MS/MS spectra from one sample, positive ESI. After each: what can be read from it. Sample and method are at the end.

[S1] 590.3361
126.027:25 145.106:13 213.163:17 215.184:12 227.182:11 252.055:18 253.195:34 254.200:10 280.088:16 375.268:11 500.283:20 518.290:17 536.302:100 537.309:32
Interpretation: C29H52NO9S+; most likely C29H51NO9S as [M+H]+. No structure assigned. Likely class: Steroids and steroid derivatives. Retention time: 4.3 min.
Assigned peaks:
- 537.309 C26H49O9S+ (loss of C3H3N)
- 536.302 C29H46NO6S+ (loss of 3 H2O)
- 518.290 C29H44NO5S+ (loss of H8O4)
- 253.195 C19H25+
- 252.055 C8H14NO6S+
- 227.182 C14H27S+
- 215.184 C13H27S+
- 213.163 C16H21+

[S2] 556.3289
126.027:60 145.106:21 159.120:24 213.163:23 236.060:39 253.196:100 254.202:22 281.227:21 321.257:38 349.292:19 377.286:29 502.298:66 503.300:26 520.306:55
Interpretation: The ion is C29H50NO7S+. Retention time: 4.4 min.
Assigned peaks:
- 520.306 C29H46NO5S+ (loss of 2 H2O)
- 502.298 C29H44NO4S+ (loss of 3 H2O)
- 281.227 C21H29+
- 236.060 C8H14NO5S+
- 213.163 C16H21+
- 159.120 C9H19S+

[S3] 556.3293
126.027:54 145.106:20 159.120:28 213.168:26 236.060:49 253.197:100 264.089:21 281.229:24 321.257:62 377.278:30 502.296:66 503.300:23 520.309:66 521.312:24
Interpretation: The ion is C29H50NO7S+. Likely class: Steroids and steroid derivatives. Retention time: 4.4 min.
Assigned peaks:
- 520.309 C29H46NO5S+ (loss of 2 H2O)
- 502.296 C29H44NO4S+ (loss of 3 H2O)
- 281.229 C18H33S+
- 264.089 C10H18NO5S+
- 236.060 C8H14NO5S+
- 213.168 C13H25S+
- 159.120 C9H19S+
- 145.106 C8H17S+

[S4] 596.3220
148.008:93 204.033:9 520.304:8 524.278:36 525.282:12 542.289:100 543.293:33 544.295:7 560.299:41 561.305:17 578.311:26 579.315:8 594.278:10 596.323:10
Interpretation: [M+Na]+ of C29H51NO8S; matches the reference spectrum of CC(CCC(O)C(C)C(=O)NCCS(=O)(=O)O)C1CCC2C3C(O)CC4CC(O)CCC4(C)C3CC(O)C12C. Retention time: 4.4 min.
Assigned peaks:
- 596.323 C29H51NNaO8S+ (precursor)
- 578.311 C29H49NNaO7S+ (loss of H2O)
- 204.033 C7H10NO4S+

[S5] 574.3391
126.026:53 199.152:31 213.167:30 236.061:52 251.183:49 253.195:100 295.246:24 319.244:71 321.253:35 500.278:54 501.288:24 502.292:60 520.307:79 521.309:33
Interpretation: Level 3: C29H51NO8S | [M+H]+ | CC(CCC(O)C(C)C(=O)NCCS(=O)(=O)O)C1CCC2C3C(O)CC4CC(O)CCC4(C)C3CC(O)C12C or isomer. Retention time: 4.6 min.
Assigned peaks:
- 520.307 C29H46NO5S+ (loss of 3 H2O)
- 295.246 C19H35S+
- 253.195 C19H25+
- 213.167 C13H25S+
- 199.152 C12H23S+

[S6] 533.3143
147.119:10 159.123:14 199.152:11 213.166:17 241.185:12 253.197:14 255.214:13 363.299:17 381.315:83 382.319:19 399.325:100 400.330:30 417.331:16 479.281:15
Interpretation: [M+H]+ of C27H48O8S: CC(CCCC(C)(O)COS(=O)(=O)O)C1CCC2C3C(O)CC4CC(O)CCC4(C)C3CC(O)C12C, or an isomer much like it. Likely class: Steroids and steroid derivatives. Retention time: 4.9 min.
Assigned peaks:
- 479.281 C27H43O5S+ (loss of 3 H2O)
- 399.325 C24H47O2S+
- 381.315 C24H45OS+
- 255.214 C16H31S+
- 253.197 C16H29S+
- 213.166 C13H25S+
- 199.152 C12H23S+
- 147.119 C8H19S+

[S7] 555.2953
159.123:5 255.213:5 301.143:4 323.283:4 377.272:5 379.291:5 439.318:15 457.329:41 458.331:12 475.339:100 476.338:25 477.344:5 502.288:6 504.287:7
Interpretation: C27H48NaO8S+; most likely C27H48O8S as [M+Na]+. No structure assigned. Likely class: Steroids and steroid derivatives. Retention time: 4.9 min.
Assigned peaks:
- 475.339 C27H48NaO5+ (loss of SO3)
- 457.329 C27H46NaO4+ (loss of H2O4S)
- 439.318 C24H48NaO3S+
- 379.291 C20H43O4S+
- 377.272 C20H41O4S+
- 255.213 C16H31S+

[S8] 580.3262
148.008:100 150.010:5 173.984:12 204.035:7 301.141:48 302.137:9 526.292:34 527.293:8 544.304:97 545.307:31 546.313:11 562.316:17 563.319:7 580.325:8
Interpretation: C29H51NNaO7S+; most likely C29H51NO7S as [M+Na]+. No structure assigned. Likely class: Steroids and steroid derivatives. Retention time: 4.9 min.
Assigned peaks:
- 580.325 C29H51NNaO7S+ (precursor)
- 562.316 C29H49NNaO6S+ (loss of H2O)
- 148.008 C4H6NO3S+

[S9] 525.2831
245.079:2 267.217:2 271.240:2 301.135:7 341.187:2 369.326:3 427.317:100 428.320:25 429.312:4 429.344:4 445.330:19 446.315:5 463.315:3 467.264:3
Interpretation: C26H46NaO7S+; most likely C26H46O7S as [M+Na]+. No structure assigned. Likely class: Steroids and steroid derivatives. Retention time: 5.1 min.
Assigned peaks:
- 445.330 C26H46NaO4+ (loss of SO3)
- 427.317 C26H44NaO3+ (loss of H2O4S)

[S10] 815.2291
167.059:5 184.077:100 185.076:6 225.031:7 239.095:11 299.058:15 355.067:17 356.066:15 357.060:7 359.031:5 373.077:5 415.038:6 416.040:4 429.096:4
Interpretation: No confident match or formula. Retention time: 6.9 min.

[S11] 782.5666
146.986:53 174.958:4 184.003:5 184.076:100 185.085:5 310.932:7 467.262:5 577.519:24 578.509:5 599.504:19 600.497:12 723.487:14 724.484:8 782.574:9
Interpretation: The ion is C42H82NNaO8P+. Retention time: 7.9 min.
Assigned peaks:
- 782.574 C42H82NNaO8P+ (precursor)
- 724.484 C38H72NNaO8P+ (loss of C4H10)
- 723.487 C39H73NaO8P+ (loss of C3H9N)
- 600.497 C36H67NNaO4+
- 184.076 C12H10NO+

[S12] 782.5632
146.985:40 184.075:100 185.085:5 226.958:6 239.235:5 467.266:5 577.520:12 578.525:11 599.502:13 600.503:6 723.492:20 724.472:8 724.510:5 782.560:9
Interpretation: The ion is C42H82NNaO8P+. Likely class: Glycerophospholipids. Retention time: 7.9 min.
Assigned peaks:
- 782.560 C42H82NNaO8P+ (precursor)
- 723.492 C39H73NaO8P+ (loss of C3H9N)
- 239.235 C16H31O+
- 184.075 C12H10NO+
- 146.985 C4H4O4P+

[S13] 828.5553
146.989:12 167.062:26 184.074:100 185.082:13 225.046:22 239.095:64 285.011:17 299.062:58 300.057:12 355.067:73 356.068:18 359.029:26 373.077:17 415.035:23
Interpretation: PC 40:9, C48H78NO8P, [M+H]+; phosphatidylcholine by its class-specific fragments. Retention time: 8.4 min.
Assigned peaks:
- 185.082 C9H13O4+

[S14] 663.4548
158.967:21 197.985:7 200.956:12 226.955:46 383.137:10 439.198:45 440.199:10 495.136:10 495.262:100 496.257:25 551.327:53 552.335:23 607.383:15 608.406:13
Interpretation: C42H64O4P+; most likely C42H63O4P as [M+H]+. No structure assigned. Retention time: 9.8 min.
Structure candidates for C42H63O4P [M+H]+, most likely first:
- Tris(2,4-di-tert-butylphenyl)phosphate, CC(C)(C)c1ccc(OP(=O)(Oc2ccc(C(C)(C)C)cc2C(C)(C)C)Oc2ccc(C(C)(C)C)cc2C(C)(C)C)c(C(C)(C)C)c1 (0.24)
- tris(2,5-ditert-butylphenyl) phosphate, CC(C)(C)c1ccc(C(C)(C)C)c(OP(=O)(Oc2cc(C(C)(C)C)ccc2C(C)(C)C)Oc2cc(C(C)(C)C)ccc2C(C)(C)C)c1 (0.04)
- tris(2,6-ditert-butylphenyl) phosphate, CC(C)(C)c1cccc(C(C)(C)C)c1OP(=O)(Oc1c(C(C)(C)C)cccc1C(C)(C)C)Oc1c(C(C)(C)C)cccc1C(C)(C)C (0.04)
- tris(2,3-ditert-butylphenyl) phosphate, CC(C)(C)c1cccc(OP(=O)(Oc2cccc(C(C)(C)C)c2C(C)(C)C)Oc2cccc(C(C)(C)C)c2C(C)(C)C)c1C(C)(C)C (0.03)
- something else (0.65)
Assigned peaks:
- 551.327 C34H48O4P+
- 495.262 C30H40O4P+
- 439.198 C26H32O4P+
- 383.137 C22H24O4P+

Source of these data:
Source given for the study: animalia
MS platform: maXis
Preparation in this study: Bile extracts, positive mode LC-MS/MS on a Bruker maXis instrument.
Material: bile
Method: positive mode LC-MS/MS, maXis
Title: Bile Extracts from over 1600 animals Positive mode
Keywords: Bile Acids, Animals, Bile Salts
